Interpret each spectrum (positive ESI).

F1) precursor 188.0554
56.050 6 C3H6N+
102.055 9 C4H8NO2+ (C3H2O3 lost)
114.055 20 C5H8NO2+ (C2H2O3 lost)
142.050 100 C6H8NO3+ (CH2O2 lost)
170.045 31 C7H8NO4+ (H2O lost)
Call: Ion formula C7H10NO5+; adduct and structure open. Class: Carboxylic acids and derivatives.
Structure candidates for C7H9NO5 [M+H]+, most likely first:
Macpca, O=C(O)CC(=O)NC1(C(=O)O)CC1: 22%
other: 78%

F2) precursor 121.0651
53.040 11 C4H5+ (C4H4O lost)
77.039 4 C6H5+ (C2H4O lost)
91.055 54 C7H7+ (CH2O lost)
93.070 62 C7H9+ (CO lost)
95.050 26 C6H7O+ (C2H2 lost)
103.055 74 C8H7+ (H2O lost)
121.065 100 C8H9O+ (precursor)
Call: Ion formula C8H9O+; adduct and structure open.

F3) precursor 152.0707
58.066 29
59.074 38
79.055 4 C6H7+ (C2H3NO2 lost)
101.026 4
106.065 15 C7H8N+ (CH2O2 lost)
107.050 94 C7H7O+ (CH3NO lost)
109.029 5 C6H5O2+ (C2H5N lost)
129.021 5
134.060 24 C8H8NO+ (H2O lost)
135.044 98 C8H7O2+ (NH3 lost)
152.071 100 C8H10NO2+ (precursor)
Call: [M+H-H2O]+, C8H11NO3, NCC(O)c1ccc(O)c(O)c1, Norepinephrine [level 2]. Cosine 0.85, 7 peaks.

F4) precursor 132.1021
69.071 10 C5H9+ (CH5NO2 lost)
74.104 4
86.097 100 C5H12N+ (CH2O2 lost)
Call: Ion C6H14NO2+, likely [M+H]+ of C6H13NO2; structure open.
Structure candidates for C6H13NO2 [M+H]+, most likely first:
Leucine, CC(C)CC(N)C(=O)O: 32%
Isoleucine, CCC(C)C(N)C(=O)O: 8%
Norleucine, CCCCC(N)C(=O)O: 5%
other: 55%

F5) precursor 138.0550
92.050 2 C6H6N+ (CH2O2 lost)
94.066 12 C6H8N+ (CO2 lost)
96.045 2 C5H6NO+ (C2H2O lost)
110.060 10 C6H8NO+ (CO lost)
138.055 100 C7H8NO2+ (precursor)
Call: Ion formula C7H8NO2+; adduct and structure open.

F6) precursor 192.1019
100.982 1
119.049 2 C8H7O+ (C3H7NO lost)
133.065 1
177.079 20 C10H11NO2+•
192.102 100 C11H14NO2+ (precursor)
Call: Ion formula C11H14NO2+; adduct and structure open.

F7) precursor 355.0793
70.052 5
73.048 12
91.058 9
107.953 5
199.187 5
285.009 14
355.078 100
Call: Unassigned.

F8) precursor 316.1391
61.029 6 C2H5O2+
69.034 14 C4H5O+
81.034 4
85.029 100 C4H5O2+
91.040 8 C3H7O3+
97.029 30 C5H5O2+
109.029 5 C6H5O2+
121.065 3
127.039 32 C6H7O3+
137.060 6 C8H9O2+
145.050 56 C6H9O4+
154.087 4
163.060 7 C6H11O5+
180.087 38 C6H14NO5+
203.071 6 C12H11O3+
281.102 9 C14H17O6+ (H2O + NH3 lost)
316.139 28 C14H22NO7+ (precursor)
Call: Ion formula C14H22NO7+; adduct and structure open.

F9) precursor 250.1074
178.087 2 C10H12NO2+ (C3H4O2 lost)
204.102 11 C12H14NO2+ (CH2O2 lost)
206.118 5 C12H16NO2+ (CO2 lost)
232.097 38 C13H14NO3+ (H2O lost)
232.120 2
250.107 100 C13H16NO4+ (precursor)
Call: Ion formula C13H16NO4+; adduct and structure open.

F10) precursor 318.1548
61.029 7 C2H5O2+
69.034 13 C4H5O+
73.029 5 C3H5O2+
81.034 6 C5H5O+
85.029 100 C4H5O2+
91.039 8 C3H7O3+
97.029 29 C5H5O2+
109.029 10 C6H5O2+
121.065 91 C8H9O+
127.039 24 C6H7O3+
145.050 51 C6H9O4+
156.102 7 C8H14NO2+
159.081 4 C11H11O+
163.060 7 C6H11O5+
179.070 4
180.087 42 C6H14NO5+
187.075 23 C12H11O2+
205.086 22 C12H13O3+
229.085 6
247.097 8 C14H15O4+ (H9NO3 lost)
265.107 10 C14H17O5+ (2 H2O + NH3 lost)
318.155 22 C14H24NO7+ (precursor)
Call: Ion formula C14H24NO7+; adduct and structure open.

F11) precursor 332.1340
65.096 4
85.029 33 C4H5O2+
95.050 5
97.029 11 C5H5O2+
107.050 10 C7H7O+
109.029 8 C6H5O2+
123.044 28 C7H7O2+
127.040 7 C6H7O3+
135.044 100 C8H7O2+
137.060 37
145.049 21 C6H9O4+
153.055 65 C8H9O3+
158.054 5
196.916 5
Call: Level 3: related to the [M+NH4]+ ion of 3-[4-[(2S,3R,4S,5S,6R)-3,4,5-trihydroxy-6-(hydroxymethyl)oxan-2-yl]oxyphenyl]prop-2-enoic acid, O=C(O)C=Cc1ccc(OC2OC(CO)C(O)C(O)C2O)cc1, with -C (-12.0000 Da). Formula C14H18O8, [M+NH4]+. The scaffold is a hypothesis. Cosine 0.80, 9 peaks.

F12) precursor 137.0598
81.070 4
91.055 100 C7H7+ (CH2O2 lost)
109.065 4 C7H9O+ (CO lost)
119.050 45 C8H7O+ (H2O lost)
137.060 48 C8H9O2+ (precursor)
Call: Ion formula C8H9O2+; adduct and structure open.

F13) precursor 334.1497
85.029 16 C4H5O2+
97.029 5
127.039 4 C6H7O3+
137.060 100 C8H9O2+
145.050 5 C6H9O4+
155.070 8 C8H11O3+
180.087 8 C6H14NO5+
Call: [M+NH4]+ of 2-Hydroxy-4-(2-hydroxyethyl)phenyl-beta-D-glucopyranoside (C14H20O8); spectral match. OCCc1ccc(OC2OC(CO)C(O)C(O)C2O)c(O)c1 No standard was run, so an isomer is possible.

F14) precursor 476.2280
52.915 5
58.066 56 C3H8N+
107.050 13 C7H7O+
121.065 3 C8H9O+
137.060 2 C8H9O2+
145.065 3 C10H9O+
175.076 4 C11H11O2+
209.097 2
237.092 2 C16H13O2+
269.117 9 C17H17O3+
271.134 4 C17H19O3+
314.175 6 C19H24NO3+
476.228 100 C25H34NO8+ (precursor)
Call: Ion formula C25H34NO8+; adduct and structure open.
Structure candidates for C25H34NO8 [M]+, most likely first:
COc1cc2c(cc1O)C(Cc1ccc(OC3OC(CO)C(O)C(O)C3O)cc1)[N+](C)(C)CC2: 30%
other: 70%

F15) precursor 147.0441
82.937 3
91.055 46 C7H7+ (C2O2 lost)
119.049 100 C8H7O+ (CO lost)
147.044 48 C9H7O2+ (precursor)
Call: Ion formula C9H7O2+; adduct and structure open.

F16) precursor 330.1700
58.066 38 C3H8N+
123.044 10 C7H7O2+
137.060 4 C8H9O2+
143.049 5 C10H7O+
175.075 5 C11H11O2+
285.113 6 C17H17O4+ (C2H7N lost)
330.170 100 C19H24NO4+ (precursor)
Call: Ion C19H24NO4+, likely [M]+ of C19H24NO4; structure open.
Structure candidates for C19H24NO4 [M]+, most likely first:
COc1cc2c(cc1O)C(Cc1ccc(O)c(O)c1)[N+](C)(C)CC2: 25%
COc1cc2c(cc1O)CC[N+](C)(C)C2Cc1ccc(O)c(O)c1 (in silico): 9%
other: 66%

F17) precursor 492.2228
127.883 3
137.060 26 C8H9O2+
143.049 10 C10H7O+
151.076 4 C9H11O2+
163.074 3
175.075 19 C11H11O2+
192.102 100 C11H14NO2+
239.108 3
299.128 13 C18H19O4+
330.170 19 C19H24NO4+
354.156 26 C17H24NO7+
492.223 89 C25H34NO9+ (precursor)
Call: Ion C25H34NO9+, likely [M+H]+ of C25H33NO9; structure open.

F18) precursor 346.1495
61.029 8 C2H5O2+
69.034 16 C4H5O+
85.029 100 C4H5O2+
91.039 9 C3H7O3+
97.029 22 C5H5O2+
99.044 6 C5H7O2+
107.050 87 C7H7O+
109.029 11 C6H5O2+
127.040 25 C6H7O3+
136.137 4
145.049 38 C6H9O4+
149.060 39 C9H9O2+
167.070 16 C9H11O3+
180.087 28 C6H14NO5+
184.097 7 C9H14NO3+
215.070 12 C13H11O3+
233.081 17 C13H13O4+
275.092 15 C15H15O5+ (H9NO3 lost)
346.149 27 C15H24NO8+ (precursor)
Call: Ion formula C15H24NO8+; adduct and structure open. Class: Organooxygen compounds.

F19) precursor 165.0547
91.055 4 C7H7+ (C2H2O3 lost)
119.049 23 C8H7O+ (CH2O2 lost)
147.044 100 C9H7O2+ (H2O lost)
Call: Ion formula C9H9O3+; adduct and structure open.

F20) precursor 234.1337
71.086 3
72.045 9 C3H6NO+
81.071 11 C6H9+
83.086 4 C6H11+
90.056 100 C3H8NO2+
98.024 10 C4H4NO2+
99.081 8 C6H11O+
109.065 17 C7H9O+
116.034 11 C4H6NO3+
138.092 16 C8H12NO+ (C2H8O4 lost)
156.102 5 C8H14NO2+ (C2H6O3 lost)
180.102 4
198.113 34 C10H16NO3+ (2 H2O lost)
216.123 26 C10H18NO4+ (H2O lost)
234.134 30 C10H20NO5+ (precursor)
Call: Ion C10H20NO5+, likely [M+H]+ of C10H19NO5; structure open.
Structure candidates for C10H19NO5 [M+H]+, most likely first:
CC(O)C(C)(C)C(O)C(=O)NCCC(=O)O: 20%
CCC(C)(CO)C(O)C(=O)NCCC(=O)O (in silico): 10%
CC(C)(CCO)C(O)C(=O)NCCC(=O)O: 3%
other: 67%

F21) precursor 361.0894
119.050 2 C8H7O+
128.919 1
147.044 24 C9H7O2+ coumaroyl acylium
152.193 1
169.026 13 C9H6NaO2+
179.031 1 C7H8NaO4+
197.042 6 C7H10NaO5+
208.174 1
215.053 14 C7H12NaO6+
304.314 1
307.829 1
327.307 1
333.374 1
343.078 4
361.089 100 C16H18NaO8+ (precursor)
Call: Level 2: 1,3,4-trihydroxy-5-[(E)-3-(4-hydroxyphenyl)prop-2-enoyl]oxycyclohexane-1-carboxylic acid | C16H18O8 | [M+Na]+ | O=C(C=Cc1ccc(O)cc1)OC1CC(O)(C(=O)O)CC(O)C1O. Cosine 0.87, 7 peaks.

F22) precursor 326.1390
58.066 100 C3H8N+
298.144 4
326.139 79 C19H20NO4+ (precursor)
Call: Ion formula C19H20NO4+; adduct and structure open.

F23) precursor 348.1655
85.029 12 C4H5O2+
97.029 3
119.050 4 C8H7O+
127.039 3
151.076 100 C9H11O2+
169.086 10 C9H13O3+
Call: Level 3: C15H22O8 | [M+NH4]+ | Homovanillyl alcohol 4-O-glucoside or isomer | COc1cc(CCO)ccc1OC1OC(CO)C(O)C(O)C1O.

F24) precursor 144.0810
91.055 1 C7H7+ (C3H3N lost)
103.055 3 C8H7+ (C2H3N lost)
115.055 4 C9H7+ (CH3N lost)
116.972 1
117.070 15 C9H9+ (HCN lost)
128.050 1 C9H6N+ (CH4 lost)
128.062 1
144.081 100 C10H10N+ (precursor)
Call: Ion formula C10H10N+; adduct and structure open.

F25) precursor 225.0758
91.055 11 C7H7+ benzyl/tropylium
119.049 34 C8H7O+
147.044 25 C9H7O2+ coumaroyl acylium
175.039 70 C10H7O3+ (CH6O2 lost)
179.071 3 C10H11O3+ (CH2O2 lost)
192.042 12 C10H8O4+•
207.065 100 C11H11O4+ (H2O lost)
Call: Sinapic acid, C11H12O5, [M+H]+, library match (level 2). SMILES COc1cc(C=CC(=O)O)cc(OC)c1O. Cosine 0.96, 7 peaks.
